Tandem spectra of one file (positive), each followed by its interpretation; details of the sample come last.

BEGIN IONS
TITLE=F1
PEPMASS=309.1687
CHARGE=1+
81.0698 38 C6H9+
93.0697 38 C7H9+
95.0489 34 C6H7O+
95.0853 49 C7H11+
98.9839 40
99.0438 34 C5H7O2+
105.0696 32 C8H9+
107.0852 58 C8H11+
109.0645 35 C7H9O+
109.1010 55 C8H13+
111.0801 49 C7H11O+
119.0852 50 C9H11+
121.1009 44
123.0801 38 C8H11O+
133.1008 41
135.0799 37 C9H11O+
145.1007 37
147.1163 35
159.1163 37
175.1115 31 C12H15O+
231.1374 41 C15H19O2+ loss of C2H6O3
245.1529 61 C16H21O2+ loss of CH2O2 + H2O
263.1634 33 C16H23O3+ loss of CH2O2
273.1477 59 C17H21O3+ loss of 2 H2O
273.1839 49
291.1580 78 C17H23O4+ loss of H2O
291.1942 56
309.1680 100 C17H25O5+ precursor
END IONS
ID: Ion formula C17H25O5+; adduct and structure open. Estimated probability 1.00. Retention 6.8 min.

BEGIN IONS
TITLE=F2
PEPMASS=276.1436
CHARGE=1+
87.0439 23 C4H7O2+
95.0853 3
109.1010 4
121.1009 3
155.0699 100 C8H11O3+
173.0805 22 C8H13O4+
230.1168 7
231.1203 3
241.1055 11 C12H17O5+ loss of H2O + NH3
258.1144 7
258.1557 9
259.1154 47
276.1399 7
END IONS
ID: Likely formula C12H18O6 ([M+NH4]+, ion C12H22NO6+). Estimated probability 0.95. Retention 6.8 min.
Ranked candidates for C12H18O6 [M+NH4]+: 4,8,12-trimethyl-1,5,9-trioxacyclododecane-2,6,10-trione, CC1CC(=O)OC(C)CC(=O)OC(C)CC(=O)O1 (48%) | 3,8,12-trimethyl-1,5,9-trioxacyclododecane-2,6,10-trione, CC1CC(=O)OCC(C)C(=O)OC(C)CC(=O)O1 (6%) | 3-(3-but-3-enoyloxybutanoyloxy)butanoic acid, C=CCC(=O)OC(C)CC(=O)OC(C)CC(=O)O (3%) | other (43%)

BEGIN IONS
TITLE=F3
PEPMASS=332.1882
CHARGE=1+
93.0696 4 C7H9+
95.0852 4
102.0910 6 C5H12NO+
107.0852 5 C8H11+
109.1009 4 C8H13+
114.0369 4
127.0572 10 C7H11S+
133.1008 5
135.1164 4 C10H15+
141.0728 4 C8H13S+
155.0885 4
167.0885 17 C10H15S+
169.1041 36 C10H17S+
184.1149 26 C10H18NS+
186.1305 11 C10H20NS+
198.1483 15 C11H20NO2+
202.1254 35 C10H20NOS+
230.1205 3
233.1533 5 C15H21O2+ loss of CH9NO2S
248.1307 100 C11H22NO3S+ loss of C5H8O
251.1634 4
270.1875 9 C15H28NOS+ loss of CH2O3
279.1579 5
291.1559 8
296.1666 14 C16H26NO2S+ loss of 2 H2O
297.1731 5
314.1758 5
332.1856 9 C16H30NO4S+ precursor
END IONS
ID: Likely formula C16H29NO4S ([M+H]+, ion C16H30NO4S+). Estimated probability 0.90. Retention 6.8 min.

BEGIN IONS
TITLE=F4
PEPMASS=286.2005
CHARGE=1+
81.0698 8 C6H9+
95.0852 12 C7H11+
105.0696 9 C8H9+
107.0852 12 C8H11+
109.1008 9 C8H13+
119.0852 9 C9H11+
121.1008 10
133.1007 10
137.1321 41 C10H17+
145.1007 11
147.1164 18
157.1007 8 C12H13+
159.1164 59
161.1321 8 C12H17+
173.1320 17 C13H17+
175.1113 7 C12H15O+
177.1270 12 C12H17O+
177.1632 16 C13H21+
187.1475 42 C14H19+ loss of CH9NO4
191.1426 8 C13H19O+ loss of C2H9NO3
195.1372 8 C12H19O2+ loss of C3H9NO2
197.1319 8 C15H17+ loss of H11NO4
205.1581 99 C14H21O+ loss of CH7NO3
215.1426 15 C15H19O+ loss of H9NO3
223.1685 11 C14H23O2+ loss of CH5NO2
233.1530 100 C15H21O2+ loss of 2 H2O + NH3
251.1634 68 C15H23O3+ loss of H2O + NH3
269.1736 44 C15H25O4+ loss of NH3
END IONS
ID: Likely formula C15H24O4 ([M+NH4]+, ion C15H28NO4+). Estimated probability 0.99. Retention 6.8 min.

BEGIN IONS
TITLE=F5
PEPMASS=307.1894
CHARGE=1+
81.0699 31 C6H9+
93.0696 23 C7H9+
95.0852 31 C7H11+
97.0646 20 C6H9O+
107.0853 29 C8H11+
109.0645 28 C7H9O+
109.1009 50 C8H13+
115.0751 28 C6H11O2+
119.0853 27 C9H11+
121.1008 25
123.0801 29 C8H11O+
133.1007 24
135.0801 23 C9H11O+
145.1008 26
151.0750 77 C9H11O2+
159.1163 21
173.1322 20 C13H17+
189.1269 31 C13H17O+
207.1373 32 C13H19O2+
243.1377 23 C16H19O2+ loss of C2H8O2
243.1738 23 C17H23O+ loss of CH2O2 + H2O
261.1481 26 C16H21O3+ loss of C2H6O
261.1843 32 C17H25O2+ loss of CH2O2
271.1323 20
271.1682 35 C18H23O2+ loss of 2 H2O
289.1425 36
289.1786 65 C18H25O3+ loss of H2O
307.1886 100 C18H27O4+ precursor
END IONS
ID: Ion formula C18H27O4+; adduct and structure open. Estimated probability 1.00. Retention 6.8 min.

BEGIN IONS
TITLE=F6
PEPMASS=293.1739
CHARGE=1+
81.0698 30 C6H9+
93.0697 27 C7H9+
95.0853 38 C7H11+
99.0438 23 C5H7O2+
105.0696 29 C8H9+
107.0853 33 C8H11+
109.0645 31 C7H9O+
109.1009 29 C8H13+
119.0853 33 C9H11+
121.1008 29
123.0801 30 C8H11O+
133.1008 27
145.1008 30
147.1163 23
149.0959 24 C10H13O+
157.1009 24 C12H13+
159.1164 35
173.0957 25 C12H13O+
187.1113 25 C13H15O+
229.1234 24
229.1579 50 C16H21O+ loss of CH2O2 + H2O
247.1321 23 C15H19O3+ loss of C2H6O
247.1686 89 C16H23O2+ loss of CH2O2
257.1530 41 C17H21O2+ loss of 2 H2O
275.1274 29
275.1632 64 C17H23O3+ loss of H2O
276.0396 30
293.1727 100 C17H25O4+ precursor
END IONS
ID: Ion formula C17H25O4+; adduct and structure open. Estimated probability 1.00. Retention 6.8 min.

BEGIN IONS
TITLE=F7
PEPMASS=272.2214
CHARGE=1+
81.0698 20 C6H9+
93.0696 17 C7H9+
95.0852 29 C7H11+
99.0801 11 C6H11O+
105.0696 20 C8H9+
107.0852 24 C8H11+
109.1009 22 C8H13+
111.0437 28 C6H7O2+
119.0852 11 C9H11+
121.1008 24
123.1164 10 C9H15+
125.0957 33 C8H13O+
127.0750 10 C7H11O2+
127.1113 10 C8H15O+
131.0851 9 C10H11+
133.1007 100
143.1062 31 C8H15O2+
145.1008 15
147.1164 16
149.1321 38 C11H17+
151.1113 13
159.1164 19
167.1426 67 C11H19O+
201.1631 17 C15H21+ loss of H9NO3
219.1392 17
219.1737 58 C15H23O+ loss of 2 H2O + NH3
237.1476 14
237.1843 15 C15H25O2+ loss of H2O + NH3
END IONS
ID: Ion formula C15H30NO3+; adduct and structure open. Estimated probability 0.99. Retention 6.9 min.

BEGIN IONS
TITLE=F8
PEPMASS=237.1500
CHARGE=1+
81.0698 62 C6H9+
83.0491 23 C5H7O+
93.0697 31 C7H9+
95.0853 29 C7H11+
99.0802 29 C6H11O+
105.0696 43 C8H9+
107.0853 41 C8H11+
109.0645 20 C7H9O+
109.1009 38 C8H13+
111.0438 100 C6H7O2+
119.0852 40 C9H11+
121.1008 51
127.1114 28 C8H15O+
131.0853 21 C10H11+
133.1008 85
135.1164 24 C10H15+
145.1008 29
147.1165 20
151.1114 43 C10H15O+ loss of C4H6O2
159.1165 50
161.1320 20 C12H17+ loss of C2H4O3
173.1321 24 C13H17+ loss of CH2O2 + H2O
177.1269 28 C12H17O+ loss of C2H4O2
191.1425 23 C13H19O+ loss of CH2O2
201.1268 30 C14H17O+ loss of 2 H2O
219.1378 55 C14H19O2+ loss of H2O
219.1734 47
237.1476 56 C14H21O3+ precursor
END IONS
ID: Ion formula C14H21O3+; adduct and structure open. Estimated probability 0.92. Retention 6.9 min.

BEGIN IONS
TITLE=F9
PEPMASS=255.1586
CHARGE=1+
81.0698 8 C6H9+
83.0491 11 C5H7O+
93.0697 5 C7H9+
95.0853 5 C7H11+
99.0438 3
105.0696 4 C8H9+
107.0853 7 C8H11+
109.1009 6 C8H13+
111.0438 100 C6H7O2+
119.0853 13 C9H11+
121.1009 22
129.0543 6 C6H9O3+
133.1008 7
135.1164 3
151.1114 6 C10H15O+
157.1009 7 C12H13+ loss of C2H10O4
159.1165 17
161.0957 4 C11H13O+ loss of C3H10O3
173.1321 6 C13H17+ loss of CH6O4
177.0907 4
177.1269 6 C12H17O+ loss of C2H6O3
179.1062 6 C11H15O2+ loss of C3H8O2
183.1163 6 C14H15+ loss of H8O4
191.1427 6 C13H19O+ loss of CH2O2 + H2O
201.1268 7 C14H17O+ loss of 3 H2O
209.1531 9 C13H21O2+ loss of CH2O2
219.1376 22 C14H19O2+ loss of 2 H2O
237.1478 10 C14H21O3+ loss of H2O
END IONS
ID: Ion formula C14H23O4+; adduct and structure open. Estimated probability 1.00. Retention 6.9 min.

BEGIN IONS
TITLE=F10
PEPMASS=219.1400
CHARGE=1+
79.0542 10 C6H7+
81.0698 13 C6H9+
91.0540 16 C7H7+
93.0697 13 C7H9+
95.0853 11 C7H11+
105.0696 47 C8H9+
107.0853 14 C8H11+
109.1008 8 C8H13+
117.0695 7 C9H9+
119.0852 16 C9H11+
121.1009 16
125.0957 12 C8H13O+ loss of C6H6O
131.0852 23 C10H11+ loss of C4H8O2
133.1008 100
145.1008 28
147.1165 9
157.1008 15 C12H13+ loss of C2H6O2
159.0800 20 C11H11O+ loss of C3H8O
159.1165 50
161.0957 8 C11H13O+ loss of C3H6O
161.1321 11 C12H17+ loss of C2H2O2
173.0957 16 C12H13O+ loss of C2H6O
173.1320 18 C13H17+ loss of CH2O2
183.1164 9 C14H15+ loss of 2 H2O
201.0904 33
201.1268 15 C14H17O+ loss of H2O
201.1631 18
219.1373 42 C14H19O2+ precursor
END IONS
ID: Ion formula C14H19O2+; adduct and structure open. Estimated probability 0.92. Retention 6.9 min.

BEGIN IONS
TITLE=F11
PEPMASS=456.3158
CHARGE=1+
97.0646 4 C6H9O+
103.0751 12 C5H11O2+
115.0751 17 C6H11O2+
117.0907 40 C6H13O2+
131.0700 100 C6H11O3+
175.1325 16 C9H19O3+
189.1118 15 C9H17O4+
233.1744 4
247.1533 4
439.2874 3
447.3468 3
END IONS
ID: Likely formula C21H42O9 ([M+NH4]+, ion C21H46NO9+). Class: Organooxygen compounds. Estimated probability 0.96. Retention 7.0 min.
Ranked candidates for C21H42O9 [M+NH4]+: CC(O)COC(C)COC(C)COC(C)COC(C)COC(C)COC(C)C(=O)O (in silico) (19%) | CC(O)COC(C)COC(C)COC(C)COC(C)COC(C)COCCC(=O)O (8%) | other (73%)

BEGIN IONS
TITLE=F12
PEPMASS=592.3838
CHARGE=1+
122.0961 8 C8H12N+
140.1067 91 C8H14NO+
532.3621 5 C31H50NO6+ loss of C2H4O2
574.3730 12 C33H52NO7+ loss of H2O
592.3833 100 C33H54NO8+ precursor
END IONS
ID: Ion formula C33H54NO8+; adduct and structure open. Estimated probability 0.91. Retention 7.0 min.
